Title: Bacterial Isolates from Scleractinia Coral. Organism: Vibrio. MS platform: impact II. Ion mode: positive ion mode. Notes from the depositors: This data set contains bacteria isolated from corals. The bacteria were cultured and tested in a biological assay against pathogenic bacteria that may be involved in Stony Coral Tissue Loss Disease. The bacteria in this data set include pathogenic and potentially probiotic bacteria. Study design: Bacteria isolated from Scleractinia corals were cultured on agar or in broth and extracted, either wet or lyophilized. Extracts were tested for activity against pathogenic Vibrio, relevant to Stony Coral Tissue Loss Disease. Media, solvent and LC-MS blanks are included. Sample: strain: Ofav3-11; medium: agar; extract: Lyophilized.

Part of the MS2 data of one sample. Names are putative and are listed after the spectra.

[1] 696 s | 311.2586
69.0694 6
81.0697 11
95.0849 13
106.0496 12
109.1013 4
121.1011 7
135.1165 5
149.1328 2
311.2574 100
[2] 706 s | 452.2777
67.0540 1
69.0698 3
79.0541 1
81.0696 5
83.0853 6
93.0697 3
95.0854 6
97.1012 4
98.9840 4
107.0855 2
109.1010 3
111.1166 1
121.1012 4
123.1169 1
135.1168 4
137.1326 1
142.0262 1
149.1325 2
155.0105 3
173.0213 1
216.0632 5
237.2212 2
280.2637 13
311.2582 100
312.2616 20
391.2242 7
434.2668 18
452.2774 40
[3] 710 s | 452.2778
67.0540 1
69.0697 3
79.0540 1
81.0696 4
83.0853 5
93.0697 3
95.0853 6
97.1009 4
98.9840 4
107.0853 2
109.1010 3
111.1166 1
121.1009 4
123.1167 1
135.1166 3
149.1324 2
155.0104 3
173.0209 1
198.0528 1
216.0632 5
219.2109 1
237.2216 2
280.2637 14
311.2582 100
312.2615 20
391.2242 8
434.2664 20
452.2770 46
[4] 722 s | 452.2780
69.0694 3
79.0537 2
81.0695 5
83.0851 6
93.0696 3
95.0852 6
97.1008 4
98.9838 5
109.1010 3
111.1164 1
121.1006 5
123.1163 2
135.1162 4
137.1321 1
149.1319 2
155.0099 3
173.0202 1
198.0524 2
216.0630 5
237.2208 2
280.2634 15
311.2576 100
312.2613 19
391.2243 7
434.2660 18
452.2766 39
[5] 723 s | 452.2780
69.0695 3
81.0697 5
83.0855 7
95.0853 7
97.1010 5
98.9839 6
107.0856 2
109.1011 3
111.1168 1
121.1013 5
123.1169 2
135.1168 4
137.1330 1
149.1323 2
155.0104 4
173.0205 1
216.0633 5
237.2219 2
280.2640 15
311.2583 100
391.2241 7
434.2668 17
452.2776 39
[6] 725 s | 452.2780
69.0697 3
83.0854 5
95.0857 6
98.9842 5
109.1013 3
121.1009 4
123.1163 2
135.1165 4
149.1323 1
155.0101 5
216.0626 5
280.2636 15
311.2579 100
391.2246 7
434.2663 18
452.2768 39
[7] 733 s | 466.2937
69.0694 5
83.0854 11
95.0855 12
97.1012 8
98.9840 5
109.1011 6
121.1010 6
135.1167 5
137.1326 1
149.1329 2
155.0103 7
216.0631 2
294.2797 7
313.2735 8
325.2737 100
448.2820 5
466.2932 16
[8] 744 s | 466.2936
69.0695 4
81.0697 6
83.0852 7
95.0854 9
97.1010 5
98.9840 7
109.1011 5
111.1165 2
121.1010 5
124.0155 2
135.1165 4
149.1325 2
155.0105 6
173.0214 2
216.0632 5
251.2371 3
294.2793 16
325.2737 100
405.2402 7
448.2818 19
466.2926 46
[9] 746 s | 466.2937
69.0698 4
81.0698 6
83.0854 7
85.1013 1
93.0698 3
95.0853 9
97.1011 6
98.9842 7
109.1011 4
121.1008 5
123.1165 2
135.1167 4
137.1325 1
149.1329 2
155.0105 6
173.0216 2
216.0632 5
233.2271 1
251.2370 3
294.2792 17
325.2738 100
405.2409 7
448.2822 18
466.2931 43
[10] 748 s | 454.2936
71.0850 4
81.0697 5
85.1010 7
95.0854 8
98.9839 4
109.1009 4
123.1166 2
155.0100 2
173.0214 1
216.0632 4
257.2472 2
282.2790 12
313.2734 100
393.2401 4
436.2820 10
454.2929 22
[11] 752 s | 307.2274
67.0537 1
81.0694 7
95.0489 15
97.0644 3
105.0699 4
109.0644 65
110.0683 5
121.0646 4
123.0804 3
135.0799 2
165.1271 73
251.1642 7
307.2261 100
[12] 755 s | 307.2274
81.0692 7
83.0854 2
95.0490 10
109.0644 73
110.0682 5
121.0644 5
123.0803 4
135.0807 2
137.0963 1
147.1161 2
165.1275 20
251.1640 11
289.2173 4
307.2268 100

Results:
1 (311.2586): Ion formula C19H35O3+; adduct and structure open.
Peak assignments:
  69.0694: C5H9+
  81.0697: C6H9+
  95.0849: C7H11+
  109.1013: C8H13+
  121.1011: C9H13+ (C10H22O3 lost)
  135.1165: C10H15+ (C9H20O3 lost)
  149.1328: C11H17+ (C8H18O3 lost)
  311.2574: C19H35O3+ (precursor)
2 (452.2777): Level 3: LPE 16:1 | C21H42NO7P | [M+H]+. Double-bond position and branching are not determined.
Peak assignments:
  81.0696: C6H9+
  83.0853: C6H11+
  95.0854: C7H11+
  97.1012: C7H13+
  98.9840: H4O4P+
  121.1012: C9H13+
  216.0632: C5H15NO6P+
  280.2637: C18H34NO+ (C3H9O6P lost)
  311.2582: C19H35O3+ (C2H8NO4P lost)
  391.2242: C19H36O6P+ (C2H7NO lost)
  434.2668: C21H41NO6P+ (H2O lost)
  452.2774: C21H43NO7P+ (precursor)
3 (452.2778): [M+H]+ of LPE 16:1, C21H42NO7P (rule-based lipid annotation). The chain is known only by its carbons and double bonds.
Peak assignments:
  81.0696: C6H9+
  83.0853: C6H11+
  95.0853: C7H11+
  97.1009: C7H13+
  98.9840: H4O4P+
  121.1009: C9H13+
  216.0632: C5H15NO6P+
  280.2637: C18H34NO+ (C3H9O6P lost)
  311.2582: C19H35O3+ (C2H8NO4P lost)
  391.2242: C19H36O6P+ (C2H7NO lost)
  434.2664: C21H41NO6P+ (H2O lost)
  452.2770: C21H43NO7P+ (precursor)
4 (452.2780): [M+H]+ of LPE 16:1, C21H42NO7P (rule-based lipid annotation).
Peak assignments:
  81.0695: C6H9+
  83.0851: C6H11+
  95.0852: C7H11+
  97.1008: C7H13+
  98.9838: H4O4P+
  121.1006: C9H13+
  135.1162: C10H15+
  216.0630: C5H15NO6P+
  280.2634: C18H34NO+ (C3H9O6P lost)
  311.2576: C19H35O3+ (C2H8NO4P lost)
  391.2243: C19H36O6P+ (C2H7NO lost)
  434.2660: C21H41NO6P+ (H2O lost)
  452.2766: C21H43NO7P+ (precursor)
5 (452.2780): Level 3: LPE 16:1 | C21H42NO7P | [M+H]+.
Peak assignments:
  81.0697: C6H9+
  83.0855: C6H11+
  95.0853: C7H11+
  97.1010: C7H13+
  98.9839: H4O4P+
  121.1013: C9H13+
  135.1168: C10H15+
  216.0633: C5H15NO6P+
  280.2640: C18H34NO+ (C3H9O6P lost)
  311.2583: C19H35O3+ (C2H8NO4P lost)
  391.2241: C19H36O6P+ (C2H7NO lost)
  434.2668: C21H41NO6P+ (H2O lost)
  452.2776: C21H43NO7P+ (precursor)
6 (452.2780): Lipid: LPE 16:1 (C21H42NO7P, [M+H]+).
Peak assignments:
  83.0854: C6H11+
  95.0857: C7H11+
  98.9842: H4O4P+
  121.1009: C9H13+
  135.1165: C10H15+
  155.0101: C3H8O5P+
  216.0626: C5H15NO6P+
  280.2636: C18H34NO+ (C3H9O6P lost)
  311.2579: C19H35O3+ (C2H8NO4P lost)
  391.2246: C19H36O6P+ (C2H7NO lost)
  434.2663: C21H41NO6P+ (H2O lost)
  452.2768: C21H43NO7P+ (precursor)
7 (466.2937): LPE 17:1, C22H44NO7P, [M+H]+; lysophosphatidylethanolamine by its class-specific fragments.
Peak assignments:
  69.0694: C5H9+
  83.0854: C6H11+
  95.0855: C7H11+
  97.1012: C7H13+
  98.9840: H4O4P+
  109.1011: C8H13+
  121.1010: C9H13+
  135.1167: C10H15+
  155.0103: C3H8O5P+
  294.2797: C19H36NO+ (C3H9O6P lost)
  313.2735: C19H37O3+ (C3H8NO4P lost)
  325.2737: C20H37O3+ (C2H8NO4P lost)
  448.2820: C22H43NO6P+ (H2O lost)
  466.2932: C22H45NO7P+ (precursor)
8 (466.2936): Level 3: LPE 17:1 | C22H44NO7P | [M+H]+. The chain is known only by its carbons and double bonds.
Peak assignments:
  81.0697: C6H9+
  83.0852: C6H11+
  95.0854: C7H11+
  97.1010: C7H13+
  98.9840: H4O4P+
  109.1011: C8H13+
  121.1010: C9H13+
  155.0105: C3H8O5P+
  216.0632: C5H15NO6P+
  294.2793: C19H36NO+ (C3H9O6P lost)
  325.2737: C20H37O3+ (C2H8NO4P lost)
  405.2402: C20H38O6P+ (C2H7NO lost)
  448.2818: C22H43NO6P+ (H2O lost)
  466.2926: C22H45NO7P+ (precursor)
9 (466.2937): [M+H]+ of LPE 17:1, C22H44NO7P (rule-based lipid annotation). The chain is known only by its carbons and double bonds.
Peak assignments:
  81.0698: C6H9+
  83.0854: C6H11+
  95.0853: C7H11+
  97.1011: C7H13+
  98.9842: H4O4P+
  109.1011: C8H13+
  121.1008: C9H13+
  135.1167: C10H15+
  155.0105: C3H8O5P+
  216.0632: C5H15NO6P+
  294.2792: C19H36NO+ (C3H9O6P lost)
  325.2738: C20H37O3+ (C2H8NO4P lost)
  405.2409: C20H38O6P+ (C2H7NO lost)
  448.2822: C22H43NO6P+ (H2O lost)
  466.2931: C22H45NO7P+ (precursor)
10 (454.2936): lysophosphatidylethanolamine; LPE 16:0; C21H44NO7P; [M+H]+.
Peak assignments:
  81.0697: C6H9+
  85.1010: C6H13+
  95.0854: C7H11+
  98.9839: H4O4P+
  109.1009: C8H13+
  282.2790: C18H36NO+ (C3H9O6P lost)
  313.2734: C19H37O3+ (C2H8NO4P lost)
  393.2401: C19H38O6P+ (C2H7NO lost)
  436.2820: C21H43NO6P+ (H2O lost)
  454.2929: C21H45NO7P+ (precursor)
11 (307.2274): Ion formula C19H31O3+; adduct and structure open.
Peak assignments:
  81.0694: C6H9+
  95.0489: C6H7O+
  105.0699: C8H9+
  109.0644: C7H9O+ (C12H22O2 lost)
  121.0646: C8H9O+ (C11H22O2 lost)
  123.0804: C8H11O+ (C11H20O2 lost)
  165.1271: C11H17O+ (C8H14O2 lost)
  251.1642: C15H23O3+ (C4H8 lost)
  307.2261: C19H31O3+ (precursor)
12 (307.2274): Ion formula C19H31O3+; adduct and structure open.
Peak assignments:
  81.0692: C6H9+
  95.0490: C6H7O+
  109.0644: C7H9O+ (C12H22O2 lost)
  121.0644: C8H9O+ (C11H22O2 lost)
  123.0803: C8H11O+ (C11H20O2 lost)
  165.1275: C11H17O+ (C8H14O2 lost)
  251.1640: C15H23O3+ (C4H8 lost)
  307.2268: C19H31O3+ (precursor)
